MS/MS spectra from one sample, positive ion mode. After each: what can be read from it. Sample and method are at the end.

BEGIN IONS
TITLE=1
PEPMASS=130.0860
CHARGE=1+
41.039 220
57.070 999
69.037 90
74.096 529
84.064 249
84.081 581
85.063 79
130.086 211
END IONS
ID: Likely formula C6H11NO2 ([M+H]+, ion C6H12NO2+). Observed at 9.2 min. Collision energy 50.
Candidates for C6H11NO2 [M+H]+, with the chance of each: Pipecolic acid, O=C(O)C1CCCCN1 0.21; 2-imino-4-methylpentanoic acid, CC(C)CC(=N)C(=O)O 0.03; other 0.76
Annotated peaks: m/z 41.039 C3H5+ (C3H7NO2 lost); m/z 57.070 C4H9+ (C2H3NO2 lost); m/z 74.096 C4H12N+ (C2O2 lost); m/z 84.081 C5H10N+ (CH2O2 lost); m/z 130.086 C6H12NO2+ precursor

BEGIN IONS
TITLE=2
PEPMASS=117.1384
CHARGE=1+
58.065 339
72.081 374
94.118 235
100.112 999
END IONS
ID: Likely formula C6H16N2 ([M+H]+, ion C6H17N2+). Likely class: Organonitrogen compounds. Observed at 9.2 min. Collision energy 50.
Annotated peaks: m/z 58.065 C3H8N+ (C3H9N lost); m/z 72.081 C4H10N+ (C2H7N lost); m/z 100.112 C6H14N+ (NH3 lost)

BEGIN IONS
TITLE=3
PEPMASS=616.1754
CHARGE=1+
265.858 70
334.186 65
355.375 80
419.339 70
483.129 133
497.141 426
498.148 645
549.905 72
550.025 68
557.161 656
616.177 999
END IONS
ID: Not annotated. Observed at 9.2 min. Collision energy 50.

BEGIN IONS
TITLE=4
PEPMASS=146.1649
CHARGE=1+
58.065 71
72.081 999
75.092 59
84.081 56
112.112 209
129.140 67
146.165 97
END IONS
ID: [M+H]+, C7H19N3, NCCCCNCCCN, spermidine [level 2]. Class: Organic nitrogen compounds > Organonitrogen compounds. Observed at 9.2 min. Collision energy 50.
Annotated peaks: m/z 58.065 C3H8N+ (C4H12N2 lost); m/z 72.081 C4H10N+ (*CCCCN); m/z 75.092 C3H11N2+ (C4H9N lost); m/z 146.165 C7H20N3+ precursor

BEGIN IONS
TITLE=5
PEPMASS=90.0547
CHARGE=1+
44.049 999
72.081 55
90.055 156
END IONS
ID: Composition C3H8NO2+; not identified further. Possibly formed in the source. Observed at 9.1 min. Collision energy 50.
Annotated peaks: m/z 44.049 C2H6N+ (CH2O2 lost); m/z 90.055 C3H8NO2+ precursor

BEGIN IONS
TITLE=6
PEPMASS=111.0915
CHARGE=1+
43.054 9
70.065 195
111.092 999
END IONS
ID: Composition C6H11N2+; not identified further. Observed at 9.2 min. Collision energy 50.
Annotated peaks: m/z 43.054 C3H7+ (C3H4N2 lost); m/z 70.065 C4H8N+ (C2H3N lost); m/z 111.092 C6H11N2+ precursor

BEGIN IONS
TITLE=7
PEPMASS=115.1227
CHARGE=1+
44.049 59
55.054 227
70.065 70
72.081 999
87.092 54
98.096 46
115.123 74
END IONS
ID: Likely formula C6H14N2 ([M+H]+, ion C6H15N2+). Observed at 9.3 min. Collision energy 50.
Candidates for C6H14N2 [M+H]+, with the chance of each: 2,4,5-trimethylimidazolidine, CC1NC(C)C(C)N1 0.05; 2-methyl-1,3-diazepane, CC1NCCCCN1 0.04; N'-ethenylbutane-1,4-diamine, C=CNCCCCN 0.04; 2-(aziridin-1-yl)-2-methylpropan-1-amine, CC(C)(CN)N1CC1 0.03; other 0.84
Annotated peaks: m/z 44.049 C2H6N+ (C4H9N lost); m/z 55.054 C4H7+ (C2H8N2 lost); m/z 70.065 C4H8N+ (C2H7N lost); m/z 72.081 C4H10N+ (C2H5N lost); m/z 87.092 C4H11N2+ (C2H4 lost); m/z 98.096 C6H12N+ (NH3 lost); m/z 115.123 C6H15N2+ precursor

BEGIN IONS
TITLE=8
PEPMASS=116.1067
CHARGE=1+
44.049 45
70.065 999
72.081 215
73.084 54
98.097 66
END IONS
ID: Composition C6H14NO+; not identified further. Observed at 9.3 min. Collision energy 50.
Annotated peaks: m/z 44.049 C2H6N+ (C4H8O lost); m/z 70.065 C4H8N+ (C2H6O lost); m/z 72.081 C4H10N+ (C2H4O lost); m/z 98.097 C6H12N+ (H2O lost)

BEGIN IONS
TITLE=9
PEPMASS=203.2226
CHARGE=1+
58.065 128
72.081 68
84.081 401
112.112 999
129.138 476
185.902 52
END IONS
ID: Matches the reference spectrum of Spermine. Formula C10H26N4, ion [M+H]+, structure NCCCNCCCCNCCCN. Observed at 9.3 min. Collision energy 50.
Annotated peaks: m/z 58.065 C3H8N+ (C7H19N3 lost); m/z 72.081 C4H10N+ (C6H17N3 lost); m/z 84.081 C5H10N+ (C5H17N3 lost); m/z 129.138 C7H17N2+ (*CCCCNCCCN)

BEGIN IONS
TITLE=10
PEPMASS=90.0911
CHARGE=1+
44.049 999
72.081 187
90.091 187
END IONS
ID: Likely formula C4H11NO ([M+H]+, ion C4H12NO+). Likely class: Organonitrogen compounds. Observed at 9.3 min. Collision energy 50.
Candidates for C4H11NO [M+H]+, with the chance of each: Dimethylethanolamine, CN(C)CCO 0.40; 2-(ethylamino)ethanol, CCNCCO 0.12; 3-(methylamino)propan-1-ol, CNCCCO 0.04; other 0.44
Annotated peaks: m/z 44.049 C2H6N+ (C2H6O lost); m/z 72.081 C4H10N+ (H2O lost); m/z 90.091 C4H12NO+ precursor

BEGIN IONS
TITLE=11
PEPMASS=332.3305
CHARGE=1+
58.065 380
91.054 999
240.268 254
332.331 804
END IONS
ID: Benzyl-dimethyl-tetradecylammonium, CCCCCCCCCCCCCC[N+](C)(C)Cc1ccccc1 or a close isomer (C23H42N, [M]+). Likely class: Benzene and substituted derivatives. Observed at 9.3 min. Collision energy 50.
Candidates for C23H42N [M]+, with the chance of each: Benzyl-dimethyl-tetradecylammonium, CCCCCCCCCCCCCC[N+](C)(C)Cc1ccccc1 0.97; other 0.03
Annotated peaks: m/z 58.065 C3H8N+; m/z 91.054 C7H7+; m/z 240.268 C16H34N+ (C7H8 lost); m/z 332.331 C23H42N+ precursor

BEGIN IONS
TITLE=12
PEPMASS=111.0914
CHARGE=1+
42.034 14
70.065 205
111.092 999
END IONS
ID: Composition C6H11N2+; not identified further. Observed at 9.3 min. Collision energy 50.
Annotated peaks: m/z 42.034 C2H4N+ (C4H7N lost); m/z 70.065 C4H8N+ (C2H3N lost); m/z 111.092 C6H11N2+ precursor

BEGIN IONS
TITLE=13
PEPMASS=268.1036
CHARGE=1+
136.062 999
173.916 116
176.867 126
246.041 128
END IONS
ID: Composition C10H14N5O4+; not identified further. Observed at 9.2 min. Collision energy 50.
Candidates for C10H13N5O4 [M+H]+, with the chance of each: 2-(hydroxymethyl)-5-(2-imino-1H-purin-9-yl)oxolane-3,4-diol, N=c1nc2c(c[nH]1)ncn2C1OC(CO)C(O)C1O 0.15; Adenosine, Nc1ncnc2c1ncn2C1OC(CO)C(O)C1O 0.07; 2-(6-aminopurin-9-yl)oxane-3,4,5-triol, Nc1ncnc2c1ncn2C1OCC(O)C(O)C1O 0.05; other 0.73
Annotated peaks: m/z 136.062 C5H6N5+ (C5H8O4 lost)

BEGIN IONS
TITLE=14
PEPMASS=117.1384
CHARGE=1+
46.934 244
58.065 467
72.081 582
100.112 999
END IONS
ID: Likely formula C6H16N2 ([M+H]+, ion C6H17N2+). Likely class: Organonitrogen compounds. Observed at 9.3 min. Collision energy 50.
Annotated peaks: m/z 58.065 C3H8N+ (C3H9N lost); m/z 72.081 C4H10N+ (C2H7N lost); m/z 100.112 C6H14N+ (NH3 lost)

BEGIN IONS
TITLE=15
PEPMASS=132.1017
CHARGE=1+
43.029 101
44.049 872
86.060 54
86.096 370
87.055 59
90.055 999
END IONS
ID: Likely formula C6H13NO2 ([M+H]+, ion C6H14NO2+). Likely class: Carboxylic acids and derivatives. Observed at 9.1 min. Collision energy 50.
Candidates for C6H13NO2 [M+H]+, with the chance of each: 2-(propan-2-ylamino)propanoic acid, CC(C)NC(C)C(=O)O 0.18; Leucine, CC(C)CC(N)C(=O)O 0.04; other 0.78
Annotated peaks: m/z 44.049 C2H6N+ (C4H8O2 lost); m/z 86.060 C4H8NO+ (C2H6O lost); m/z 86.096 C5H12N+ (CH2O2 lost); m/z 90.055 C3H8NO2+ (C3H6 lost)

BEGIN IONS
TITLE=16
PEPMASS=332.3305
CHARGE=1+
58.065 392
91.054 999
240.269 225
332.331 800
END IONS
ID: Composition C23H42N+; not identified further. Likely class: Benzene and substituted derivatives. Observed at 9.2 min. Collision energy 50.
Annotated peaks: m/z 58.065 C3H8N+; m/z 91.054 C7H7+; m/z 240.269 C16H34N+ (C7H8 lost); m/z 332.331 C23H42N+ precursor

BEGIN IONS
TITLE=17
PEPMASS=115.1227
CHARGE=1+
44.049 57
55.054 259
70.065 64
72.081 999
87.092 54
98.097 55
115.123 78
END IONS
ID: Likely formula C6H14N2 ([M+H]+, ion C6H15N2+). Observed at 9.2 min. Collision energy 50.
Candidates for C6H14N2 [M+H]+, with the chance of each: 2,4,5-trimethylimidazolidine, CC1NC(C)C(C)N1 0.05; 2-methyl-1,3-diazepane, CC1NCCCCN1 0.04; N'-ethenylbutane-1,4-diamine, C=CNCCCCN 0.04; 2-(aziridin-1-yl)-2-methylpropan-1-amine, CC(C)(CN)N1CC1 0.03; other 0.84
Annotated peaks: m/z 44.049 C2H6N+ (C4H9N lost); m/z 55.054 C4H7+ (C2H8N2 lost); m/z 70.065 C4H8N+ (C2H7N lost); m/z 72.081 C4H10N+ (C2H5N lost); m/z 87.092 C4H11N2+ (C2H4 lost); m/z 98.097 C6H12N+ (NH3 lost); m/z 115.123 C6H15N2+ precursor

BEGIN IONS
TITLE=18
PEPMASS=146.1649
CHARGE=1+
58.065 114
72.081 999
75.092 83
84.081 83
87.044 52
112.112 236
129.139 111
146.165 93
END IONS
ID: C7H19N3, seen as [M+H]+. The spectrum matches spermidine, NCCCCNCCCN (MSI level 2). Observed at 9.2 min. Collision energy 50.
Annotated peaks: m/z 58.065 C3H8N+ (C4H12N2 lost); m/z 72.081 C4H10N+ (*CCCCN); m/z 75.092 C3H11N2+ (C4H9N lost); m/z 129.139 C7H17N2+ (NH3 lost); m/z 146.165 C7H20N3+ precursor

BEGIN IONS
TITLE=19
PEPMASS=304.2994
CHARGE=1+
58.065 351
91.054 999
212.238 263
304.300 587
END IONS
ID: Benzododecinium, CCCCCCCCCCCC[N+](C)(C)Cc1ccccc1 or a close isomer (C21H38N, [M]+). Likely class: Benzene and substituted derivatives. Observed at 9.2 min. Collision energy 50.
Candidates for C21H38N [M]+, with the chance of each: Benzododecinium, CCCCCCCCCCCC[N+](C)(C)Cc1ccccc1 0.97; other 0.03
Annotated peaks: m/z 58.065 C3H8N+; m/z 91.054 C7H7+; m/z 212.238 C14H30N+ (C7H8 lost); m/z 304.300 C21H38N+ precursor

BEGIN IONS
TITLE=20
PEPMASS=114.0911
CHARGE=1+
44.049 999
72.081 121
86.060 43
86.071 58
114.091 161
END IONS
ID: Composition C6H12NO+; not identified further. Observed at 9.1 min. Collision energy 50.
Annotated peaks: m/z 44.049 C2H6N+ (C4H6O lost); m/z 72.081 C4H10N+ (C2H2O lost); m/z 86.060 C4H8NO+ (C2H4 lost); m/z 114.091 C6H12NO+ precursor

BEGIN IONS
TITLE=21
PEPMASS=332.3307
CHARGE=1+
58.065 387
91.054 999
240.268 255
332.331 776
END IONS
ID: Benzyl-dimethyl-tetradecylammonium, CCCCCCCCCCCCCC[N+](C)(C)Cc1ccccc1 or a close isomer (C23H42N, [M]+). Observed at 9.1 min. Collision energy 50.
Candidates for C23H42N [M]+, with the chance of each: Benzyl-dimethyl-tetradecylammonium, CCCCCCCCCCCCCC[N+](C)(C)Cc1ccccc1 0.97; other 0.03
Annotated peaks: m/z 58.065 C3H8N+; m/z 91.054 C7H7+; m/z 240.268 C16H34N+ (C7H8 lost); m/z 332.331 C23H42N+ precursor

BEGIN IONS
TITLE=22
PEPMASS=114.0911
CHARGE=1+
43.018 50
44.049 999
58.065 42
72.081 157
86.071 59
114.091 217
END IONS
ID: Composition C6H12NO+; not identified further. Observed at 9.2 min. Collision energy 50.
Annotated peaks: m/z 43.018 C2H3O+ (C4H9N lost); m/z 44.049 C2H6N+ (C4H6O lost); m/z 58.065 C3H8N+ (C3H4O lost); m/z 72.081 C4H10N+ (C2H2O lost); m/z 114.091 C6H12NO+ precursor

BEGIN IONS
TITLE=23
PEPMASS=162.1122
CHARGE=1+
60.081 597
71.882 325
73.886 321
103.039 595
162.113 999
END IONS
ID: Composition C7H16NO3+; not identified further. Observed at 9.2 min. Collision energy 50.
Annotated peaks: m/z 60.081 C3H10N+ (C4H6O3 lost); m/z 103.039 C4H7O3+ (C3H9N lost); m/z 162.113 C7H16NO3+ precursor

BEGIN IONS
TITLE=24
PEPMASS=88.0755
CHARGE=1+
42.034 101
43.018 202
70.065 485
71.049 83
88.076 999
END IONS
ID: Likely formula C4H9NO ([M+H]+, ion C4H10NO+). Observed at 9.2 min. Collision energy 50.
Candidates for C4H9NO [M+H]+, with the chance of each: Dimethylacetamide, CC(=O)N(C)C 0.10; N-ethylacetamide, CCNC(C)=O 0.06; 2-(1-Aziridinyl)ethanol, OCCN1CC1 0.04; other 0.80
Annotated peaks: m/z 42.034 C2H4N+ (C2H6O lost); m/z 43.018 C2H3O+ (C2H7N lost); m/z 70.065 C4H8N+ (H2O lost); m/z 71.049 C4H7O+ (NH3 lost); m/z 88.076 C4H10NO+ precursor

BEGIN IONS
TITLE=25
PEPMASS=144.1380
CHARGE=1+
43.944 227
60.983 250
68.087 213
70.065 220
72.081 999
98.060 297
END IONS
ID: Composition C8H18NO+; not identified further. Observed at 9.3 min. Collision energy 50.
Annotated peaks: m/z 70.065 C4H8N+ (C4H10O lost); m/z 72.081 C4H10N+ (C4H8O lost)

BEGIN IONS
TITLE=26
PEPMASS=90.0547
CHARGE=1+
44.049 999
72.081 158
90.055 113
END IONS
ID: Composition C3H8NO2+; not identified further. Possibly formed in the source. Observed at 9.2 min. Collision energy 50.
Annotated peaks: m/z 44.049 C2H6N+ (CH2O2 lost); m/z 90.055 C3H8NO2+ precursor

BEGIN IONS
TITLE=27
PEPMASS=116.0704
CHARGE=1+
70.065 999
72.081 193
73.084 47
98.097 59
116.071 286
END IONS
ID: C5H9NO2, seen as [M+H]+; assigned to Proline, O=C(O)C1CCCN1. Likely class: Carboxylic acids and derivatives. Observed at 9.2 min. Collision energy 50.
Candidates for C5H9NO2 [M+H]+, with the chance of each: Proline, O=C(O)C1CCCN1 0.96; other 0.04
Annotated peaks: m/z 70.065 C4H8N+ pyrrolinium (proline/pyrrolidine immonium); m/z 72.081 C4H10N+ (CO2 lost); m/z 116.071 C5H10NO2+ precursor

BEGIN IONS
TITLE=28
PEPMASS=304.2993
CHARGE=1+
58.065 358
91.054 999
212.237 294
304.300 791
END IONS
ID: Benzododecinium, CCCCCCCCCCCC[N+](C)(C)Cc1ccccc1 or a close isomer (C21H38N, [M]+). Likely class: Benzene and substituted derivatives. Observed at 9.2 min. Collision energy 50.
Candidates for C21H38N [M]+, with the chance of each: Benzododecinium, CCCCCCCCCCCC[N+](C)(C)Cc1ccccc1 0.97; other 0.03
Annotated peaks: m/z 58.065 C3H8N+; m/z 91.054 C7H7+; m/z 212.237 C14H30N+ (C7H8 lost); m/z 304.300 C21H38N+ precursor

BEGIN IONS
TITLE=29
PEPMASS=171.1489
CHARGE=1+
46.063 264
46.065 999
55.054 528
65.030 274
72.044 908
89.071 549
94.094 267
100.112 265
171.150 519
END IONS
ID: Likely formula C9H18N2O ([M+H]+, ion C9H19N2O+). Observed at 9.1 min. Collision energy 50.
Candidates for C9H18N2O [M+H]+, with the chance of each: 3-Cyclohexyl-1,1-dimethylurea, CN(C)C(=O)NC1CCCCC1 0.30; 1-Cyclohexyl-3-ethylurea, CCNC(=O)NC1CCCCC1 0.14; other 0.56
Annotated peaks: m/z 46.065 C2H8N+ (C7H11NO lost); m/z 55.054 C4H7+ (C5H12N2O lost); m/z 72.044 C3H6NO+ (C6H13N lost); m/z 89.071 C3H9N2O+ (C6H10 lost); m/z 100.112 C6H14N+ (C3H5NO lost); m/z 171.150 C9H19N2O+ precursor

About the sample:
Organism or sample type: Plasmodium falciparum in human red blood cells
Acquired on: Thermo Orbitrap Exploris 240
Run details: health: infected; strain: PfD7-GFP; time: 12 h; material: red blood cells; dose: 41 µM; chromatography: HILIC; Atlantis Premier BEH Z-HILIC (100 x 2.1mm, 1.7um)
Data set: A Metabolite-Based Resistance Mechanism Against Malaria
